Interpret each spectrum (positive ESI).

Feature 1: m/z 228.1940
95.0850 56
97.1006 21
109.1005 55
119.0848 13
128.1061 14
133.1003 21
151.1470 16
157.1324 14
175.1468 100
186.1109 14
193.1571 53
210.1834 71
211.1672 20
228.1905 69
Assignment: The ion is C13H26NO2+. Likely class: Fatty Acyls. Confidence 1.00. Observed at 382 s.
Peak formulas, by exact mass: 95.0850 C7H11+ | 97.1006 C7H13+ | 109.1005 C8H13+ | 119.0848 C9H11+ | 128.1061 C7H14NO+ | 133.1003 C10H13+ (C3H13NO2 lost) | 151.1470 C11H19+ (C2H7NO2 lost) | 175.1468 C13H19+ (2 H2O + NH3 lost) | 193.1571 C13H21O+ (H2O + NH3 lost) | 210.1834 C13H24NO+ (H2O lost) | 211.1672 C13H23O2+ (NH3 lost)

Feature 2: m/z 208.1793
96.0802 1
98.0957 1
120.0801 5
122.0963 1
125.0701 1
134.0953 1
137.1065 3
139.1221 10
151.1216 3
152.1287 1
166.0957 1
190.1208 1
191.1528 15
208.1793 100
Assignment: The ion is C12H22N3+. Confidence 0.97. Observed at 436 s.
Chance of each structure for C12H21N3 [M+H]+: CC12CN3CC(C)(CN(C1)C3(C)C)C2=N (in silico): 0.05 | 1,6,11-triazatetracyclo[10.3.0.02,6.07,11]pentadecane, C1CC2N(C1)C1CCCN1C1CCCN21: 0.04 | CC#CCNC1(CN)CN2CCC1CC2: 0.04 | other: 0.87
Peak formulas, by exact mass: 96.0802 C6H10N+ | 98.0957 C6H12N+ | 120.0801 C8H10N+ (C4H12N2 lost) | 122.0963 C8H12N+ (C4H10N2 lost) | 134.0953 C9H12N+ (C3H10N2 lost) | 137.1065 C8H13N2+ (C4H9N lost) | 139.1221 C8H15N2+ (C4H7N lost) | 151.1216 C9H15N2+ (C3H7N lost) | 191.1528 C12H19N2+ (NH3 lost) | 208.1793 C12H22N3+ precursor

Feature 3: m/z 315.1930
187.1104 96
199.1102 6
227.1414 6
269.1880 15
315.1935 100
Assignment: [M+H]+, C20H26O3, CC(C)c1ccc2c(c1)C(=O)CC1C(C)(C(=O)O)CCCC21C, 1,4a-dimethyl-9-oxo-7-propan-2-yl-3,4,10,10a-tetrahydro-2H-phenanthrene-1-carboxylic acid [level 2]. Observed at 448 s.
Peak formulas, by exact mass: 187.1104 C13H15O+ | 199.1102 C14H15O+ | 227.1414 C16H19O+ (C4H8O2 lost) | 269.1880 C19H25O+ (CH2O2 lost) | 315.1935 C20H27O3+ precursor

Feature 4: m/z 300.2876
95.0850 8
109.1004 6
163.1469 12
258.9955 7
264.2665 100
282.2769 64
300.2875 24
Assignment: Likely formula C18H37NO2 ([M+H]+, ion C18H38NO2+). Confidence 0.90. Observed at 458 s.
Peak formulas, by exact mass: 95.0850 C7H11+ | 109.1004 C8H13+ | 163.1469 C12H19+ | 264.2665 C18H34N+ (2 H2O lost) | 282.2769 C18H36NO+ (H2O lost) | 300.2875 C18H38NO2+ precursor

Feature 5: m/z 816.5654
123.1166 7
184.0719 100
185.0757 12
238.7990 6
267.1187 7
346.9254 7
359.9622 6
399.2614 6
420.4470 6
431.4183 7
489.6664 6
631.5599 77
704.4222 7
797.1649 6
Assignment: phosphatidylserine; PS 38:2; C44H82NO10P; [M+H]+. Sum composition; the individual chains are not resolved. Observed at 462 s.
Peak formulas, by exact mass: 123.1166 C9H15+ | 399.2614 C22H40O4P+ | 631.5599 C41H75O4+

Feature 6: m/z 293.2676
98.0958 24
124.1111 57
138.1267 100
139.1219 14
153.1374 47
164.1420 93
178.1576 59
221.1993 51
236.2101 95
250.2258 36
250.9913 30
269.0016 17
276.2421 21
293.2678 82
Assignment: Likely formula C17H32N4 ([M+H]+, ion C17H33N4+). Confidence 0.95. Observed at 544 s.
Peak formulas, by exact mass: 98.0958 C6H12N+ | 124.1111 C8H14N+ | 138.1267 C9H16N+ | 139.1219 C8H15N2+ | 153.1374 C9H17N2+ | 164.1420 C11H18N+ | 178.1576 C12H20N+ | 221.1993 C14H25N2+ (C3H8N2 lost) | 236.2101 C14H26N3+ (C3H7N lost) | 250.2258 C15H28N3+ (C2H5N lost) | 276.2421 C17H30N3+ (NH3 lost) | 293.2678 C17H33N4+ precursor

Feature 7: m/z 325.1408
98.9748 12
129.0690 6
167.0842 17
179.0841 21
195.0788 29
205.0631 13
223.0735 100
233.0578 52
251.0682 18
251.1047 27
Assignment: Likely formula C20H20O4 ([M+H]+, ion C20H21O4+). Confidence 0.97. Observed at 602 s.
Chance of each structure for C20H20O4 [M+H]+: diethyl (E)-2,3-diphenylbut-2-enedioate, CCOC(=O)C(=C(C(=O)OCC)c1ccccc1)c1ccccc1: 0.32 | other: 0.68
Peak formulas, by exact mass: 129.0690 C10H9+ | 167.0842 C13H11+ | 179.0841 C14H11+ | 195.0788 C14H11O+ | 205.0631 C15H9O+ | 223.0735 C15H11O2+ | 251.0682 C16H11O3+ (C4H10O lost) | 251.1047 C17H15O2+ (C3H6O2 lost)

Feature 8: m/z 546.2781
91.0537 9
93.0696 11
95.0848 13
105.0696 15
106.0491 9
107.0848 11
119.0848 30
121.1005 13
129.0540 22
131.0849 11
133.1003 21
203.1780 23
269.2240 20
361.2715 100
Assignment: The ion is C26H45NO9P+. Likely class: Glycerophospholipids. Confidence 0.99. Observed at 699 s.
Peak formulas, by exact mass: 91.0537 C7H7+ | 93.0696 C7H9+ | 95.0848 C7H11+ | 105.0696 C8H9+ | 106.0491 C3H8NO3+ | 107.0848 C8H11+ | 119.0848 C9H11+ | 121.1005 C9H13+ | 129.0540 C6H9O3+ | 131.0849 C10H11+ | 133.1003 C10H13+ | 203.1780 C15H23+ | 269.2240 C20H29+ | 361.2715 C23H37O3+

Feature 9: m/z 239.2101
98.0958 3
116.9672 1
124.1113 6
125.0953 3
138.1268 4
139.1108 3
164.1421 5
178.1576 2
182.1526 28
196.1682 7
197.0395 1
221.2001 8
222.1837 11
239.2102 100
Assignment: Likely formula C14H26N2O ([M+H]+, ion C14H27N2O+). Confidence 0.72. Observed at 705 s.
Peak formulas, by exact mass: 98.0958 C6H12N+ | 124.1113 C8H14N+ | 125.0953 C8H13O+ | 138.1268 C9H16N+ | 139.1108 C9H15O+ | 164.1421 C11H18N+ (C3H9NO lost) | 178.1576 C12H20N+ (C2H7NO lost) | 182.1526 C11H20NO+ (C3H7N lost) | 196.1682 C12H22NO+ (C2H5N lost) | 221.2001 C14H25N2+ (H2O lost) | 222.1837 C14H24NO+ (NH3 lost) | 239.2102 C14H27N2O+ precursor

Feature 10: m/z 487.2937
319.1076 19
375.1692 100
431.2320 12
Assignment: Likely formula C29H43O4P ([M+H]+, ion C29H44O4P+). Likely class: Organic phosphoric acids and derivatives. Confidence 0.91. Observed at 707 s.
Chance of each structure for C29H43O4P [M+H]+: CC(C)(C)c1cc2c(c(C(C)(C)C)c1)OP(=O)(O)Oc1c(cc(C(C)(C)C)cc1C(C)(C)C)C2: 0.32 | CC(C)(C)c1ccc2c(C(C)(C)C)c1Cc1c(C(C)(C)C)ccc(c1C(C)(C)C)OP(=O)(O)O2: 0.04 | COP1(=O)Oc2c(cc(C(C)(C)C)cc2C(C)(C)C)-c2cc(C(C)(C)C)cc(C(C)(C)C)c2O1: 0.04 | CC(C)(C)c1cc2c(c(C(C)(C)C)c1)Cc1c(cc(C(C)(C)C)cc1C(C)(C)C)OP(=O)(O)O2: 0.04 | other: 0.56
Peak formulas, by exact mass: 319.1076 C17H20O4P+ | 375.1692 C21H28O4P+ | 431.2320 C25H36O4P+ (C4H8 lost)

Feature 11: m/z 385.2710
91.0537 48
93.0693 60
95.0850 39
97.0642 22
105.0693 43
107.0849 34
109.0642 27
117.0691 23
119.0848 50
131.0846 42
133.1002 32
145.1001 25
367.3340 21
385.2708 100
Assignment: The ion is C25H37O3+. Confidence 1.00. Observed at 721 s.
Peak formulas, by exact mass: 91.0537 C7H7+ | 93.0693 C7H9+ | 95.0850 C7H11+ | 97.0642 C6H9O+ | 105.0693 C8H9+ | 107.0849 C8H11+ | 109.0642 C7H9O+ | 117.0691 C9H9+ | 119.0848 C9H11+ | 131.0846 C10H11+ | 133.1002 C10H13+ | 145.1001 C11H13+ | 385.2708 C25H37O3+ precursor

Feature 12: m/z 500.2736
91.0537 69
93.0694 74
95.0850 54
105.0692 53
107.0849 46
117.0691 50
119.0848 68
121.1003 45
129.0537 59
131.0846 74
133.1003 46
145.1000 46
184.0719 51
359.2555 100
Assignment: The ion is C25H43NO7P+. Confidence 1.00. Observed at 765 s.
Peak formulas, by exact mass: 91.0537 C7H7+ | 93.0694 C7H9+ | 95.0850 C7H11+ | 105.0692 C8H9+ | 107.0849 C8H11+ | 117.0691 C9H9+ | 119.0848 C9H11+ | 121.1003 C9H13+ | 129.0537 C6H9O3+ | 131.0846 C10H11+ | 133.1003 C10H13+ | 145.1000 C11H13+ | 184.0719 C5H15NO4P+ | 359.2555 C23H35O3+

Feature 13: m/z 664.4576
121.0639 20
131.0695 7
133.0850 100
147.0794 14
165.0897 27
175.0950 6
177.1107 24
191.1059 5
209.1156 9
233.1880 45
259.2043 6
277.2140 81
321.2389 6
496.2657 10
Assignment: Likely formula C34H62O11 ([M+NH4]+, ion C34H66NO11+). Confidence 0.97. Observed at 766 s.
Chance of each structure for C34H62O11 [M+NH4]+: Oxtoxynol-10, CC(C)(C)CC(C)(C)c1ccc(OCCOCCOCCOCCOCCOCCOCCOCCOCCOCCO)cc1: 0.47 | CCCCCCCCc1ccc(OCCOCCOCCOCCOCCOCCOCCOCCOCCOCCO)cc1: 0.09 | CCCCCC(C)(C)c1ccc(OCCOCCOCCOCCOCCOCCOCCOCCOCCOCCO)cc1: 0.03 | other: 0.41
Peak formulas, by exact mass: 121.0639 C8H9O+ | 131.0695 C6H11O3+ | 133.0850 C6H13O3+ | 147.0794 C10H11O+ | 165.0897 C10H13O2+ | 175.0950 C8H15O4+ | 177.1107 C8H17O4+ | 191.1059 C12H15O2+ | 209.1156 C12H17O3+ | 233.1880 C16H25O+ | 259.2043 C18H27O+ | 277.2140 C18H29O2+ | 321.2389 C20H33O3+

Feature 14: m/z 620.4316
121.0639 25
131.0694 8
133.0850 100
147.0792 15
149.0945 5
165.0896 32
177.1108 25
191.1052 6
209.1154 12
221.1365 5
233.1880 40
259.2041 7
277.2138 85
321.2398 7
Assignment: Likely formula C32H58O10 ([M+NH4]+, ion C32H62NO10+). Confidence 1.00. Observed at 779 s.
Chance of each structure for C32H58O10 [M+NH4]+: Igepal CA, CC(C)(C)CC(C)(C)c1ccc(OCCOCCOCCOCCOCCOCCOCCOCCOCCO)cc1: 0.44 | CCCCCCCCc1ccc(OCCOCCOCCOCCOCCOCCOCCOCCOCCO)cc1: 0.14 | other: 0.42
Peak formulas, by exact mass: 121.0639 C8H9O+ | 131.0694 C6H11O3+ | 133.0850 C6H13O3+ | 147.0792 C10H11O+ | 149.0945 C10H13O+ | 165.0896 C10H13O2+ | 177.1108 C8H17O4+ | 191.1052 C12H15O2+ | 209.1154 C12H17O3+ | 221.1365 C10H21O5+ | 233.1880 C16H25O+ | 259.2041 C18H27O+ | 277.2138 C18H29O2+ | 321.2398 C20H33O3+

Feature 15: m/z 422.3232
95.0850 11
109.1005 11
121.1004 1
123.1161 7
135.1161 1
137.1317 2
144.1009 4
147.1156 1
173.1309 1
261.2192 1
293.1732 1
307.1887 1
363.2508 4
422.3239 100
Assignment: The ion is C25H44NO4+. Confidence 0.99. Observed at 786 s.
Peak formulas, by exact mass: 95.0850 C7H11+ | 109.1005 C8H13+ | 121.1004 C9H13+ | 123.1161 C9H15+ | 135.1161 C10H15+ | 137.1317 C10H17+ | 144.1009 C7H14NO2+ | 147.1156 C11H15+ | 173.1309 C13H17+ | 261.2192 C18H29O+ | 293.1732 C17H25O4+ | 307.1887 C18H27O4+ | 363.2508 C22H35O4+ (C3H9N lost) | 422.3239 C25H44NO4+ precursor

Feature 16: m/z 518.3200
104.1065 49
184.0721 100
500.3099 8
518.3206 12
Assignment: Fragments are those of a lysophosphatidylcholine. Mass fits LPC 18:3, C26H48NO7P, as [M+H]+. The chain is known only by its carbons and double bonds. Observed at 841 s.
Peak formulas, by exact mass: 104.1065 C5H14NO+ | 184.0721 C5H15NO4P+ | 500.3099 C26H47NO6P+ (H2O lost) | 518.3206 C26H49NO7P+ precursor

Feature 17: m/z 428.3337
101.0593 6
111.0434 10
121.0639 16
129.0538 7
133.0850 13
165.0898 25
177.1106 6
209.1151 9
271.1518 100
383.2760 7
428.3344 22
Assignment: Likely formula C24H42O5 ([M+NH4]+, ion C24H46NO5+). Confidence 0.91. Observed at 859 s.
Chance of each structure for C24H42O5 [M+NH4]+: CCOCCOCCOCCOCCOc1ccc(C(C)(C)CC(C)(C)C)cc1: 0.30 | other: 0.70
Peak formulas, by exact mass: 101.0593 C5H9O2+ | 111.0434 C6H7O2+ | 121.0639 C8H9O+ | 129.0538 C6H9O3+ | 165.0898 C10H13O2+ | 209.1151 C12H17O3+ | 271.1518 C14H23O5+ | 383.2760 C22H39O5+ (C2H7N lost) | 428.3344 C24H46NO5+ precursor

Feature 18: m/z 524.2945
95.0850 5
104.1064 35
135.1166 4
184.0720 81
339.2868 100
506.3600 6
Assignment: [M+H]+ of LPS 18:1, C24H46NO9P. Confidence 0.96. Observed at 877 s.
Peak formulas, by exact mass: 95.0850 C7H11+ | 104.1064 C5H14NO+ | 135.1166 C10H15+ | 184.0720 C5H15NO4P+ | 339.2868 C21H39O3+

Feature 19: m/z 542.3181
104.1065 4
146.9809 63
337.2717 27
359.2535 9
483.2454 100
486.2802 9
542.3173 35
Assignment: Likely formula C26H50NO7P ([M+Na]+, ion C26H50NNaO7P+). Confidence 0.96. Observed at 907 s.
Peak formulas, by exact mass: 104.1065 C5H14NO+ | 146.9809 C2H5NaO4P+ | 337.2717 C21H37O3+ | 359.2535 C21H36NaO3+ | 483.2454 C23H41NaO7P+ (C3H9N lost) | 542.3173 C26H50NNaO7P+ precursor

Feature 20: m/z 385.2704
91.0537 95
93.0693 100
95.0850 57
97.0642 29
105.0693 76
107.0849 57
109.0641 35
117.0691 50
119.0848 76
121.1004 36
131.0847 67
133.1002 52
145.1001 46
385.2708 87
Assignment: The ion is C25H37O3+. Confidence 1.00. Observed at 923 s.
Peak formulas, by exact mass: 91.0537 C7H7+ | 93.0693 C7H9+ | 95.0850 C7H11+ | 97.0642 C6H9O+ | 105.0693 C8H9+ | 107.0849 C8H11+ | 109.0641 C7H9O+ | 117.0691 C9H9+ | 119.0848 C9H11+ | 121.1004 C9H13+ | 131.0847 C10H11+ | 133.1002 C10H13+ | 145.1001 C11H13+ | 385.2708 C25H37O3+ precursor

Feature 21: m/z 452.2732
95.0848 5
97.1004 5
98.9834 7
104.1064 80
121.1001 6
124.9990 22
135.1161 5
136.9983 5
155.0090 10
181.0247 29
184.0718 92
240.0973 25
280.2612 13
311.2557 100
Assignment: The ion is C21H43NO7P+. Confidence 1.00. Observed at 925 s.
Peak formulas, by exact mass: 95.0848 C7H11+ | 97.1004 C7H13+ | 98.9834 H4O4P+ | 104.1064 C5H14NO+ | 121.1001 C9H13+ | 124.9990 C2H6O4P+ | 135.1161 C10H15+ | 136.9983 C3H6O4P+ | 155.0090 C3H8O5P+ | 181.0247 C5H10O5P+ | 184.0718 C5H15NO4P+ | 240.0973 C8H19NO5P+ | 280.2612 C18H34NO+ | 311.2557 C19H35O3+

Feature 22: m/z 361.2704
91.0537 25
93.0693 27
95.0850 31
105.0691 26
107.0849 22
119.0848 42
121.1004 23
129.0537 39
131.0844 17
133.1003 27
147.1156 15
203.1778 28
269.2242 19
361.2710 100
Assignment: The ion is C23H37O3+. Confidence 1.00. Observed at 938 s.
Peak formulas, by exact mass: 91.0537 C7H7+ | 93.0693 C7H9+ | 95.0850 C7H11+ | 105.0691 C8H9+ | 107.0849 C8H11+ | 119.0848 C9H11+ | 121.1004 C9H13+ | 129.0537 C6H9O3+ | 131.0844 C10H11+ | 133.1003 C10H13+ | 147.1156 C11H15+ | 203.1778 C15H23+ | 269.2242 C20H29+ (C3H8O3 lost) | 361.2710 C23H37O3+ precursor

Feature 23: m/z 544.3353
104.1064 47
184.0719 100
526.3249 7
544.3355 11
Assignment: lysophosphatidylcholine; LPC 20:4; C28H50NO7P; [M+H]+. Observed at 952 s.
Peak formulas, by exact mass: 104.1064 C5H14NO+ | 184.0719 C5H15NO4P+ | 526.3249 C28H49NO6P+ (H2O lost) | 544.3355 C28H51NO7P+ precursor

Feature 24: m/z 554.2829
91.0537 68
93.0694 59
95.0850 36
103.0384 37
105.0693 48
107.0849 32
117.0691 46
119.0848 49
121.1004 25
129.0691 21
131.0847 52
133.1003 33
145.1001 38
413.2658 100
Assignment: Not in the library, but it fragments like LPE 22:6 offset by +27.9949 = +CO. Formula C28H44NO8P, [M+H]+. The link is tentative. Observed at 955 s.
Peak formulas, by exact mass: 91.0537 C7H7+ | 93.0694 C7H9+ | 95.0850 C7H11+ | 105.0693 C8H9+ | 107.0849 C8H11+ | 117.0691 C9H9+ | 119.0848 C9H11+ | 121.1004 C9H13+ | 129.0691 C10H9+ | 131.0847 C10H11+ | 133.1003 C10H13+ | 145.1001 C11H13+ | 413.2658 C26H37O4+

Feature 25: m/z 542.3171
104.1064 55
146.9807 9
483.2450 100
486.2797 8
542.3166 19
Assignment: Likely formula C26H50NO7P ([M+Na]+, ion C26H50NNaO7P+). Likely class: Glycerophospholipids. Confidence 0.98. Observed at 966 s.
Peak formulas, by exact mass: 104.1064 C5H14NO+ | 146.9807 C2H5NaO4P+ | 483.2450 C23H41NaO7P+ (C3H9N lost) | 542.3166 C26H50NNaO7P+ precursor

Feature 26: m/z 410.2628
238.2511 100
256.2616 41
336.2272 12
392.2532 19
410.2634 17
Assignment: [M+H]+ of LPE O-14:1, C19H40NO6P. Confidence 0.92. Observed at 970 s.
Peak formulas, by exact mass: 238.2511 C16H32N+ | 256.2616 C16H34NO+ | 336.2272 C16H35NO4P+ (C3H6O2 lost) | 392.2532 C19H39NO5P+ (H2O lost) | 410.2634 C19H41NO6P+ precursor

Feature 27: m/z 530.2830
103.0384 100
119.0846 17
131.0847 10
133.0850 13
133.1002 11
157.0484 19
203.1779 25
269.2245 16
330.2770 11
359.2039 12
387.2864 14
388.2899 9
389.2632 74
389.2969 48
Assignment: Likely formula C26H44NO8P ([M+H]+, ion C26H45NO8P+). Confidence 0.95. Observed at 983 s.
Chance of each structure for C26H44NO8P [M+H]+: CCCCCC=CCC=CCC=CCC=CCCCC(=O)OCC(COP(=O)(O)OCCN)OC=O (in silico): 0.07 | CCCCCC=CCC=CCC=CCC=CCCCC(=O)OC(COC=O)COP(=O)(O)OCCN (in silico): 0.06 | other: 0.87
Peak formulas, by exact mass: 103.0384 C4H7O3+ | 119.0846 C9H11+ | 131.0847 C10H11+ | 133.0850 C6H13O3+ | 133.1002 C10H13+ | 157.0484 C7H9O4+ | 203.1779 C15H23+ | 269.2245 C20H29+ | 330.2770 C22H36NO+ | 387.2864 C25H39O3+

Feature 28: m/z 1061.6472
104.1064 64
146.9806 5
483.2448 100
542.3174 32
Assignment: The ion is C52H100N2NaO14P2+. Confidence 0.91. Observed at 985 s.
Peak formulas, by exact mass: 104.1064 C5H14NO+ | 146.9806 C2H5NaO4P+

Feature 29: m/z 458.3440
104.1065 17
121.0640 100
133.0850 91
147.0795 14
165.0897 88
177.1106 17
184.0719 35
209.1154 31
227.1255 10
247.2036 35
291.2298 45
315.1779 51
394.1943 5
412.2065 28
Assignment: Precursor ion composition C25H48NO6+; no structure assigned. Observed at 1000 s.
Peak formulas, by exact mass: 104.1065 C5H14NO+ | 121.0640 C8H9O+ | 147.0795 C10H11O+ | 165.0897 C10H13O2+ | 184.0719 C9H12O4+• | 209.1154 C12H17O3+ | 227.1255 C12H19O4+ | 247.2036 C17H27O+ | 315.1779 C16H27O6+

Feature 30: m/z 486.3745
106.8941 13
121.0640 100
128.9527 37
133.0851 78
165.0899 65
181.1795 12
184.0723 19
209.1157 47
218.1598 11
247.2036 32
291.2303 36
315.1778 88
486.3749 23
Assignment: Likely formula C27H48O6 ([M+NH4]+, ion C27H52NO6+). Confidence 0.93. Observed at 1013 s.
Peak formulas, by exact mass: 121.0640 C8H9O+ | 165.0899 C10H13O2+ | 184.0723 C9H12O4+• | 209.1157 C12H17O3+ | 247.2036 C17H27O+ | 315.1778 C16H27O6+ | 486.3749 C27H52NO6+ precursor

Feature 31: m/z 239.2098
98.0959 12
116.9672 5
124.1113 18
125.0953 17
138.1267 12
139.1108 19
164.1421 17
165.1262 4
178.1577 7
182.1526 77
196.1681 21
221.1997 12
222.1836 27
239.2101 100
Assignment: Likely formula C14H26N2O ([M+H]+, ion C14H27N2O+). Confidence 0.72. Observed at 1020 s.
Peak formulas, by exact mass: 98.0959 C6H12N+ | 124.1113 C8H14N+ | 125.0953 C8H13O+ | 138.1267 C9H16N+ | 139.1108 C9H15O+ | 164.1421 C11H18N+ (C3H9NO lost) | 165.1262 C11H17O+ (C3H10N2 lost) | 178.1577 C12H20N+ (C2H7NO lost) | 182.1526 C11H20NO+ (C3H7N lost) | 196.1681 C12H22NO+ (C2H5N lost) | 221.1997 C14H25N2+ (H2O lost) | 222.1836 C14H24NO+ (NH3 lost) | 239.2101 C14H27N2O+ precursor

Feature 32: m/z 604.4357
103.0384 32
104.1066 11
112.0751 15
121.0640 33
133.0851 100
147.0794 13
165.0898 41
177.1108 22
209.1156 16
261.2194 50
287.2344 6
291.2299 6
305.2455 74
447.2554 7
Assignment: Likely formula C32H58O9 ([M+NH4]+, ion C32H62NO9+). Confidence 0.91. Observed at 1034 s.
Chance of each structure for C32H58O9 [M+NH4]+: CCCCCCCCCCc1ccc(OCCOCCOCCOCCOCCOCCOCCOCCO)cc1 (in silico): 0.07 | CCCCCCCC(C)(C)c1ccc(OCCOCCOCCOCCOCCOCCOCCOCCO)cc1 (in silico): 0.04 | other: 0.89
Peak formulas, by exact mass: 103.0384 C4H7O3+ | 121.0640 C8H9O+ | 147.0794 C10H11O+ | 165.0898 C10H13O2+ | 209.1156 C12H17O3+ | 261.2194 C18H29O+ | 287.2344 C20H31O+ | 291.2299 C19H31O2+ | 305.2455 C20H33O2+ | 447.2554 C22H39O9+

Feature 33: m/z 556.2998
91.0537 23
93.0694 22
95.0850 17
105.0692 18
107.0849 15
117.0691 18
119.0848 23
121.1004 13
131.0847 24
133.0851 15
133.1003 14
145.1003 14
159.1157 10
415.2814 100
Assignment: The ion is C28H47NO8P+. Likely class: Glycerophospholipids. Confidence 0.99. Observed at 1050 s.
Peak formulas, by exact mass: 91.0537 C7H7+ | 93.0694 C7H9+ | 95.0850 C7H11+ | 105.0692 C8H9+ | 107.0849 C8H11+ | 117.0691 C9H9+ | 119.0848 C9H11+ | 121.1004 C9H13+ | 131.0847 C10H11+ | 133.1003 C10H13+ | 145.1003 C11H13+ | 159.1157 C12H15+ | 415.2814 C26H39O4+

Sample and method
Source: Mus musculus
Run details: method: LC-MS/MS lipidomics, HSS T3 column, Velos Orbitrap, positive mode; material: lung; strain: C57BL/6J
Title: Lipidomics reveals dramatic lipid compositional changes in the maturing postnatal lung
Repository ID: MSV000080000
